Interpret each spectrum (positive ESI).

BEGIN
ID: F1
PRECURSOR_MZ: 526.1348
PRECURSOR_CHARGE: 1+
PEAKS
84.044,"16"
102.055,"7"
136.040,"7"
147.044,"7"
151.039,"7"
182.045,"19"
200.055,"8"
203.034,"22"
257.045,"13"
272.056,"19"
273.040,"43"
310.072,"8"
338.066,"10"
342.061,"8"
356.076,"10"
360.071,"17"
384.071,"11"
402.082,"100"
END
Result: Ion C26H24NO11+, likely [M+H]+ of C26H23NO11; structure open. Estimated probability 0.96. Retention 305 s.
Fragment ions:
m/z 84.044 C4H6NO+
m/z 102.055 C4H8NO2+
m/z 136.040 C7H6NO2+
m/z 147.044 C9H7O2+
m/z 151.039 C8H7O3+
m/z 182.045 C8H8NO4+
m/z 200.055 C8H10NO5+
m/z 203.034 C11H7O4+
m/z 257.045 C14H9O5+
m/z 272.056 C14H10NO5+
m/z 273.040 C14H9O6+
m/z 310.072 C17H12NO5+
m/z 338.066 C18H12NO6+ (loss of C8H12O5)
m/z 342.061 C17H12NO7+ (loss of C9H12O4)
m/z 356.076 C18H14NO7+ (loss of C8H10O4)
m/z 360.071 C17H14NO8+ (loss of C9H10O3)
m/z 384.071 C19H14NO8+ (loss of C7H10O3)
m/z 402.082 C19H16NO9+ (loss of C7H8O2)

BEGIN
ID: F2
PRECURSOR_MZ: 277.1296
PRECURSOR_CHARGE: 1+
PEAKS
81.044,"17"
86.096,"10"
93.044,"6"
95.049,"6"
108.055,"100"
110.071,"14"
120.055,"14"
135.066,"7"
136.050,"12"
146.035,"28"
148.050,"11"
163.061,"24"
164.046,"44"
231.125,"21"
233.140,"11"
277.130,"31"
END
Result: Ion C13H17N4O3+, likely [M+H]+ of C13H16N4O3; structure open. Estimated probability 0.95. Retention 308 s.
Fragment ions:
m/z 81.044 C4H5N2+ (loss of C9H12N2O3)
m/z 86.096 C5H12N+ (loss of C8H5N3O3)
m/z 93.044 C5H5N2+ (loss of C8H12N2O3)
m/z 95.049 C6H7O+ (loss of C7H10N4O2)
m/z 108.055 C5H6N3+ (loss of C8H11NO3)
m/z 110.071 C5H8N3+ (loss of C8H9NO3)
m/z 120.055 C6H6N3+ (loss of C7H11NO3)
m/z 135.066 C6H7N4+ (loss of C7H10O3)
m/z 136.050 C6H6N3O+ (loss of C7H11NO2)
m/z 146.035 C7H4N3O+ (loss of C6H13NO2)
m/z 148.050 C7H6N3O+ (loss of C6H11NO2)
m/z 163.061 C7H7N4O+ (loss of C6H10O2)
m/z 164.046 C7H6N3O2+ (loss of C6H11NO)
m/z 233.140 C12H17N4O+ (loss of CO2)
m/z 277.130 precursor

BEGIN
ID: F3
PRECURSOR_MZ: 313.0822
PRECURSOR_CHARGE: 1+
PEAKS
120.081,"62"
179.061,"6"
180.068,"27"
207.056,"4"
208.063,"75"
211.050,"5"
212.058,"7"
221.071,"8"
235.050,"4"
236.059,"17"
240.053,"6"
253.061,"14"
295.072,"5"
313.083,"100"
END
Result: Ion C16H13N2O5+, likely [M+H]+ of C16H12N2O5; structure open. Estimated probability 0.98. Retention 309 s.
Fragment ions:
m/z 179.061 C12H7N2+ (loss of C4H6O5)
m/z 180.068 C12H8N2+•
m/z 207.056 C13H7N2O+ (loss of C3H6O4)
m/z 208.063 C13H8N2O+•
m/z 211.050 C12H7N2O2+ (loss of C4H6O3)
m/z 221.071 C14H9N2O+ (loss of C2H4O4)
m/z 253.061 C14H9N2O3+ (loss of C2H4O2)
m/z 313.083 precursor

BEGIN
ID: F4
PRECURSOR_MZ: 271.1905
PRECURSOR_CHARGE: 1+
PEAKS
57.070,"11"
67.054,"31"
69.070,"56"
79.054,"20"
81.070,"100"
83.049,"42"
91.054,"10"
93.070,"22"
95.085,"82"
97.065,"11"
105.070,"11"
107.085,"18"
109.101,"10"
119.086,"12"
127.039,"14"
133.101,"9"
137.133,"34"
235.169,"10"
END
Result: Ion C15H27O4+, likely [M+H]+ of C15H26O4; structure open. Estimated probability 0.97. Retention 313 s.
Fragment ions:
m/z 57.070 C4H9+
m/z 67.054 C5H7+
m/z 69.070 C5H9+
m/z 79.054 C6H7+ (loss of C9H20O4)
m/z 81.070 C6H9+ (loss of C9H18O4)
m/z 83.049 C5H7O+ (loss of C10H20O3)
m/z 91.054 C7H7+ (loss of C8H20O4)
m/z 93.070 C7H9+ (loss of C8H18O4)
m/z 95.085 C7H11+ (loss of C8H16O4)
m/z 97.065 C6H9O+ (loss of C9H18O3)
m/z 105.070 C8H9+ (loss of C7H18O4)
m/z 107.085 C8H11+ (loss of C7H16O4)
m/z 109.101 C8H13+ (loss of C7H14O4)
m/z 119.086 C9H11+ (loss of C6H16O4)
m/z 127.039 C6H7O3+ (loss of C9H20O)
m/z 133.101 C10H13+ (loss of C5H14O4)
m/z 137.133 C10H17+ (loss of C5H10O4)
m/z 235.169 C15H23O2+ (loss of 2 H2O)

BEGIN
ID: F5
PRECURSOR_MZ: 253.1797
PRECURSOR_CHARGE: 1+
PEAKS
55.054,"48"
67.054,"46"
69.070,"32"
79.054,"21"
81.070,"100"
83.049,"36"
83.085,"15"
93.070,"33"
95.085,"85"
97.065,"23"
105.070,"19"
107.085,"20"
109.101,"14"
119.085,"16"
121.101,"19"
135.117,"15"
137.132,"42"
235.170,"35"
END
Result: The ion is C15H25O3+. Estimated probability 1.00. Retention 313 s.
Fragment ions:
m/z 55.054 C4H7+ (loss of C11H18O3)
m/z 67.054 C5H7+ (loss of C10H18O3)
m/z 69.070 C5H9+ (loss of C10H16O3)
m/z 79.054 C6H7+ (loss of C9H18O3)
m/z 81.070 C6H9+ (loss of C9H16O3)
m/z 83.049 C5H7O+ (loss of C10H18O2)
m/z 83.085 C6H11+ (loss of C9H14O3)
m/z 93.070 C7H9+ (loss of C8H16O3)
m/z 95.085 C7H11+ (loss of C8H14O3)
m/z 97.065 C6H9O+ (loss of C9H16O2)
m/z 105.070 C8H9+ (loss of C7H16O3)
m/z 107.085 C8H11+ (loss of C7H14O3)
m/z 109.101 C8H13+ (loss of C7H12O3)
m/z 119.085 C9H11+ (loss of C6H14O3)
m/z 121.101 C9H13+ (loss of C6H12O3)
m/z 135.117 C10H15+ (loss of C5H10O3)
m/z 137.132 C10H17+ (loss of C5H8O3)
m/z 235.170 C15H23O2+ (loss of H2O)

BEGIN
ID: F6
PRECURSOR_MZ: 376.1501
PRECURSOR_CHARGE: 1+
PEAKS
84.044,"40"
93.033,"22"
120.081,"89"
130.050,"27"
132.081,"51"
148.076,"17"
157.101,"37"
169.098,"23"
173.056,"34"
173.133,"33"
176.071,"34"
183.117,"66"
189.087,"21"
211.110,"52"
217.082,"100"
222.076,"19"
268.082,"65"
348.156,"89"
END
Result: Ion C18H22N3O6+, likely [M+H]+ of C18H21N3O6; structure open. Estimated probability 0.78. Retention 322 s.
Fragment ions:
m/z 84.044 C4H6NO+
m/z 93.033 C6H5O+
m/z 120.081 C8H10N+
m/z 130.050 C5H8NO3+
m/z 132.081 C9H10N+
m/z 148.076 C9H10NO+
m/z 157.101 C12H13+
m/z 169.098 C8H13N2O2+
m/z 173.056 C6H9N2O4+
m/z 173.133 C13H17+
m/z 176.071 C10H10NO2+
m/z 183.117 C14H15+ (loss of C4H7N3O6)
m/z 189.087 C7H13N2O4+ (loss of C11H9NO2)
m/z 211.110 C13H13N3+•
m/z 217.082 C8H13N2O5+ (loss of C10H9NO)
m/z 222.076 C11H12NO4+ (loss of C7H10N2O2)
m/z 268.082 C12H14NO6+ (loss of C6H8N2)
m/z 348.156 C17H22N3O5+ (loss of CO)

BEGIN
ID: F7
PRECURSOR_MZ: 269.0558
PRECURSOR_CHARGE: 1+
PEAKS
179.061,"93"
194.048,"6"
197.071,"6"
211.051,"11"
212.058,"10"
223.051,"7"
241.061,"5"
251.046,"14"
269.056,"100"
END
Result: C14H8N2O4, [M+H]+: Phenazine-1,6-dicarboxylic acid or an isomer (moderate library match). O=C(O)c1cccc2nc3c(C(=O)O)cccc3nc12. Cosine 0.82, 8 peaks. Retention 326 s.
Fragment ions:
m/z 179.061 C12H7N2+ (loss of C2H2O4)
m/z 197.071 C12H9N2O+ (loss of C2O3)
m/z 211.051 C12H7N2O2+ (loss of C2H2O2)
m/z 212.058 C12H8N2O2+•
m/z 223.051 C13H7N2O2+ (loss of CH2O2)
m/z 241.061 C13H9N2O3+ (loss of CO)
m/z 269.056 precursor

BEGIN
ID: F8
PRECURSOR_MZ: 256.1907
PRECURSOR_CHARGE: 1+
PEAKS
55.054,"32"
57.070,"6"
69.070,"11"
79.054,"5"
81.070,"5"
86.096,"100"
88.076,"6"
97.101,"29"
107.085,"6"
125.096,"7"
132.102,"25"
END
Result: Ion C14H26NO3+, likely [M+H]+ of C14H25NO3; structure open. Estimated probability 0.81. Retention 327 s.
Fragment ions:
m/z 55.054 C4H7+
m/z 57.070 C4H9+ (loss of C10H17NO3)
m/z 69.070 C5H9+ (loss of C9H17NO3)
m/z 79.054 C6H7+ (loss of C8H19NO3)
m/z 81.070 C6H9+ (loss of C8H17NO3)
m/z 86.096 C5H12N+ (loss of C9H14O3)
m/z 88.076 C4H10NO+ (loss of C10H16O2)
m/z 97.101 C7H13+ (loss of C7H13NO3)
m/z 107.085 C8H11+ (loss of C6H15NO3)
m/z 125.096 C8H13O+ (loss of C6H13NO2)
m/z 132.102 C6H14NO2+ (loss of C8H12O)

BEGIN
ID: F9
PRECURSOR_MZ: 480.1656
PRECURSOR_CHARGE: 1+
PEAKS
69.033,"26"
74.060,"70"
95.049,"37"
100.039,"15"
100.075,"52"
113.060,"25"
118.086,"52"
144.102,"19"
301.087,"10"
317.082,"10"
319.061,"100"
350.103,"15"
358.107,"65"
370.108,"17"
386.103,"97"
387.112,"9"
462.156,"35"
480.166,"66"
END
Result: Ion C26H26NO8+, likely [M+H]+ of C26H25NO8; structure open. Estimated probability 0.99. Retention 329 s.
Fragment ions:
m/z 69.033 C4H5O+
m/z 74.060 C3H8NO+
m/z 95.049 C6H7O+
m/z 100.039 C4H6NO2+
m/z 100.075 C5H10NO+
m/z 113.060 C6H9O2+
m/z 118.086 C5H12NO2+
m/z 144.102 C7H14NO2+
m/z 319.061 C19H11O5+ (loss of C7H15NO3)
m/z 350.103 C20H16NO5+ (loss of C6H10O3)
m/z 358.107 C22H16NO4+ (loss of C4H10O4)
m/z 370.108 C23H16NO4+ (loss of C3H10O4)
m/z 386.103 C23H16NO5+ (loss of C3H10O3)
m/z 480.166 precursor

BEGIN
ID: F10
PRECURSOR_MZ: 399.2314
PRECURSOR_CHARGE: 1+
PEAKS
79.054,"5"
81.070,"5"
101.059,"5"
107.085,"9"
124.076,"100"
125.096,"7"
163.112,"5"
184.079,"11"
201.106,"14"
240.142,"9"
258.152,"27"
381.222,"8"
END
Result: Best ion formula, uncertain: C20H35N2O4S+. Estimated probability 0.51. Retention 333 s.
Fragment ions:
m/z 79.054 C6H7+
m/z 81.070 C6H9+
m/z 101.059 C5H9O2+
m/z 107.085 C8H11+
m/z 124.076 C7H10NO+
m/z 125.096 C8H13O+
m/z 163.112 C11H15O+
m/z 184.079 C9H14NOS+
m/z 201.106 C9H17N2OS+ (loss of C11H18O3)
m/z 240.142 C13H22NOS+ (loss of C7H13NO3)
m/z 258.152 C13H24NO2S+ (loss of C7H11NO2)

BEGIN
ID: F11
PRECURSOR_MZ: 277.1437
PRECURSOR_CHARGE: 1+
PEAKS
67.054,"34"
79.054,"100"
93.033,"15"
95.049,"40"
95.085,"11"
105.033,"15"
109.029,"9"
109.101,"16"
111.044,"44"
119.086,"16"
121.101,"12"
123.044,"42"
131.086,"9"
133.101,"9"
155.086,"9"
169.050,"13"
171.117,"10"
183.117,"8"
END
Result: The ion is C16H21O4+. Estimated probability 1.00. Retention 334 s.
Fragment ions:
m/z 67.054 C5H7+
m/z 79.054 C6H7+ (loss of C10H14O4)
m/z 93.033 C6H5O+ (loss of C10H16O3)
m/z 95.049 C6H7O+ (loss of C10H14O3)
m/z 95.085 C7H11+ (loss of C9H10O4)
m/z 105.033 C7H5O+ (loss of C9H16O3)
m/z 109.029 C6H5O2+ (loss of C10H16O2)
m/z 109.101 C8H13+ (loss of C8H8O4)
m/z 111.044 C6H7O2+ (loss of C10H14O2)
m/z 119.086 C9H11+ (loss of C7H10O4)
m/z 121.101 C9H13+ (loss of C7H8O4)
m/z 123.044 C7H7O2+ (loss of C9H14O2)
m/z 131.086 C10H11+ (loss of C6H10O4)
m/z 133.101 C10H13+ (loss of C6H8O4)
m/z 155.086 C12H11+ (loss of C4H10O4)
m/z 169.050 C8H9O4+ (loss of C8H12)
m/z 171.117 C13H15+ (loss of C3H6O4)
m/z 183.117 C14H15+ (loss of C2H6O4)

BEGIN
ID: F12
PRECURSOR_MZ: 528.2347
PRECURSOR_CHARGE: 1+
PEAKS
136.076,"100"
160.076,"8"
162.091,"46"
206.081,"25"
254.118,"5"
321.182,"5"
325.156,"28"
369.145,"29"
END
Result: Ion C27H34N3O8+, likely [M+H]+ of C27H33N3O8; structure open. Estimated probability 0.90. Retention 334 s.
Fragment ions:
m/z 136.076 C8H10NO+
m/z 160.076 C10H10NO+
m/z 162.091 C10H12NO+
m/z 206.081 C11H12NO3+
m/z 254.118 C16H16NO2+
m/z 369.145 C20H21N2O5+ (loss of C7H13NO3)

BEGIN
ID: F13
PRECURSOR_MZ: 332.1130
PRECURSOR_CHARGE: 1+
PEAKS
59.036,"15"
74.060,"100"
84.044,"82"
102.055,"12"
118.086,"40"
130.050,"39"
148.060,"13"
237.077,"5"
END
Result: Ion C17H18NO6+; neutral C17H17NO6, RDBE 10; structure open. Retention 334 s.
Fragment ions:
m/z 74.060 C3H8NO+
m/z 84.044 C4H6NO+
m/z 102.055 C4H8NO2+
m/z 118.086 C5H12NO2+
m/z 130.050 C5H8NO3+
m/z 148.060 C5H10NO4+ (loss of C12H8O2)

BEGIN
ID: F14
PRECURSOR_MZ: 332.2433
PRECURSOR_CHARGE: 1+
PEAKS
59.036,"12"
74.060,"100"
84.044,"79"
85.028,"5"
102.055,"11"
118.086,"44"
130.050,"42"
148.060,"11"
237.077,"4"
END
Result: Best ion formula, uncertain: C17H34NO5+. Estimated probability 0.64. Retention 335 s.
Fragment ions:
m/z 74.060 C3H8NO+
m/z 84.044 C4H6NO+
m/z 85.028 C4H5O2+
m/z 102.055 C4H8NO2+
m/z 118.086 C5H12NO2+
m/z 130.050 C5H8NO3+
m/z 148.060 C5H10NO4+ (loss of C12H24O)

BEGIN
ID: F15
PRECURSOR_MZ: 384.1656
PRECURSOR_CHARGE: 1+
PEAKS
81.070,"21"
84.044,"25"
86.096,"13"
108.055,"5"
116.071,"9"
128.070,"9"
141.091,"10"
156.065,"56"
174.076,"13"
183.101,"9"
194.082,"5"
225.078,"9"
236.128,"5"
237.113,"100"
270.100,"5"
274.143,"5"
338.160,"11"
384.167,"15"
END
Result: Precursor ion composition C18H26NO8+; no structure assigned. Retention 336 s.
Fragment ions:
m/z 81.070 C6H9+
m/z 84.044 C4H6NO+
m/z 86.096 C5H12N+
m/z 116.071 C5H10NO2+
m/z 128.070 C6H10NO2+
m/z 141.091 C8H13O2+
m/z 156.065 C7H10NO3+
m/z 174.076 C7H12NO4+
m/z 183.101 C10H15O3+
m/z 236.128 C13H18NO3+ (loss of C5H8O5)
m/z 237.113 C13H17O4+ (loss of C5H9NO4)
m/z 274.143 C16H20NO3+ (loss of C2H6O5)
m/z 338.160 C17H24NO6+ (loss of CH2O2)
m/z 384.167 precursor

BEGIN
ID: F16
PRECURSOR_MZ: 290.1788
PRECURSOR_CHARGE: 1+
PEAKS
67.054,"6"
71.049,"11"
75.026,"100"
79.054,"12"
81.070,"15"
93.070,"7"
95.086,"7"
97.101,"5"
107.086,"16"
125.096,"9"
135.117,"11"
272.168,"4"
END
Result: Formula C14H27NO3S ([M+H]+), rings plus double bonds: 2. No structure assigned. Retention 340 s.
Fragment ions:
m/z 67.054 C5H7+
m/z 71.049 C4H7O+
m/z 75.026 C3H7S+
m/z 79.054 C6H7+
m/z 81.070 C6H9+
m/z 93.070 C7H9+ (loss of C7H19NO3S)
m/z 95.086 C7H11+ (loss of C7H17NO3S)
m/z 97.101 C7H13+ (loss of C7H15NO3S)
m/z 107.086 C8H11+ (loss of C6H17NO3S)
m/z 125.096 C8H13O+ (loss of C6H15NO2S)
m/z 135.117 C10H15+ (loss of C4H13NO3S)
m/z 272.168 C14H26NO2S+ (loss of H2O)

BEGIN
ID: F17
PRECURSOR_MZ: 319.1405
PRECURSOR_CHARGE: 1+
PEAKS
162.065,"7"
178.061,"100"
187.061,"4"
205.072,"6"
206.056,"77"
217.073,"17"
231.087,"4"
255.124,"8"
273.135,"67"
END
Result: Ion C15H19N4O4+, likely [M+H]+ of C15H18N4O4; structure open. Class: Carboxylic acids and derivatives. Estimated probability 0.94. Retention 351 s.
Chance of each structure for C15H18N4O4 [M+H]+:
CCC(C)C(NC(=O)c1ccc2nc(C)[nH]c(=O)c2n1)C(=O)O (in silico), p=15%
not listed, p=85%
Fragment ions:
m/z 162.065 C8H8N3O+ (loss of C7H11NO3)
m/z 178.061 C8H8N3O2+ (loss of C7H11NO2)
m/z 187.061 C9H7N4O+ (loss of C6H12O3)
m/z 205.072 C9H9N4O2+ (loss of C6H10O2)
m/z 206.056 C9H8N3O3+ (loss of C6H11NO)
m/z 217.073 C10H9N4O2+ (loss of C5H10O2)
m/z 231.087 C11H11N4O2+ (loss of C4H8O2)
m/z 255.124 C14H15N4O+ (loss of CH2O2 + H2O)
m/z 273.135 C14H17N4O2+ (loss of CH2O2)

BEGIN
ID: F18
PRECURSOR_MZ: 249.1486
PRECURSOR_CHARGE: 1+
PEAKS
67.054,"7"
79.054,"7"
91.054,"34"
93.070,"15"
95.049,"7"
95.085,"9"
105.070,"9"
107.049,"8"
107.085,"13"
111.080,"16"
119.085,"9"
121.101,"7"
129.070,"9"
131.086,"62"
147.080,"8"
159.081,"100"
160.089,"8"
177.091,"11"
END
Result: Ion C15H21O3+, likely [M+H]+ of C15H20O3; structure open. Estimated probability 0.83. Retention 358 s.
Fragment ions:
m/z 67.054 C5H7+ (loss of C10H14O3)
m/z 79.054 C6H7+ (loss of C9H14O3)
m/z 91.054 C7H7+ (loss of C8H14O3)
m/z 93.070 C7H9+ (loss of C8H12O3)
m/z 95.049 C6H7O+ (loss of C9H14O2)
m/z 95.085 C7H11+ (loss of C8H10O3)
m/z 105.070 C8H9+ (loss of C7H12O3)
m/z 107.049 C7H7O+ (loss of C8H14O2)
m/z 107.085 C8H11+ (loss of C7H10O3)
m/z 111.080 C7H11O+ (loss of C8H10O2)
m/z 119.085 C9H11+ (loss of C6H10O3)
m/z 121.101 C9H13+ (loss of C6H8O3)
m/z 129.070 C10H9+ (loss of C5H12O3)
m/z 131.086 C10H11+ (loss of C5H10O3)
m/z 147.080 C10H11O+ (loss of C5H10O2)
m/z 159.081 C11H11O+ (loss of C4H10O2)
m/z 177.091 C11H13O2+ (loss of C4H8O)

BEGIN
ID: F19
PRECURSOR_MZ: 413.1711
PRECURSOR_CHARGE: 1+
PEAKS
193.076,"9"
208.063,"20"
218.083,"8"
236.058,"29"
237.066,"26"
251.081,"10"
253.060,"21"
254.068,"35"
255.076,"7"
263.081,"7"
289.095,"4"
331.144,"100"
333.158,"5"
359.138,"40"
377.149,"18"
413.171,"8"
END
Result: Ion C22H25N2O6+, likely [M+H]+ of C22H24N2O6; structure open. Class: Diazanaphthalenes. Estimated probability 1.00. Retention 359 s.
Fragment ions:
m/z 193.076 C13H9N2+
m/z 208.063 C13H8N2O+•
m/z 236.058 C14H8N2O2+•
m/z 237.066 C14H9N2O2+ (loss of C8H16O4)
m/z 251.081 C15H11N2O2+ (loss of C7H14O4)
m/z 253.060 C14H9N2O3+ (loss of C8H16O3)
m/z 254.068 C14H10N2O3+•
m/z 255.076 C14H11N2O3+ (loss of C8H14O3)
m/z 263.081 C16H11N2O2+ (loss of C6H14O4)
m/z 331.144 C21H19N2O2+ (loss of CH6O4)
m/z 333.158 C21H21N2O2+ (loss of CH4O4)
m/z 359.138 C22H19N2O3+ (loss of 3 H2O)
m/z 377.149 C22H21N2O4+ (loss of 2 H2O)
m/z 413.171 precursor

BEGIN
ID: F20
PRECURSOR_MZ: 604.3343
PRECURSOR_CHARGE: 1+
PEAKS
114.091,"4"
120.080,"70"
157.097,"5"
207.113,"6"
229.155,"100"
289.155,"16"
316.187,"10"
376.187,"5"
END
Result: Ion C30H46N5O8+, likely [M+H]+ of C30H45N5O8; structure open. Estimated probability 0.99. Retention 361 s.
Fragment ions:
m/z 114.091 C6H12NO+
m/z 120.080 C8H10N+
m/z 157.097 C7H13N2O2+
m/z 207.113 C11H15N2O2+
m/z 229.155 C11H21N2O3+
m/z 289.155 C16H21N2O3+
m/z 316.187 C14H26N3O5+

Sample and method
Organism: Amycolatopsis japonicum
Mass spectrometer: Orbitrap ID-X
Preparation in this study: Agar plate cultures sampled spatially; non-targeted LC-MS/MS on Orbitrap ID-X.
Setting: agar plate
Title: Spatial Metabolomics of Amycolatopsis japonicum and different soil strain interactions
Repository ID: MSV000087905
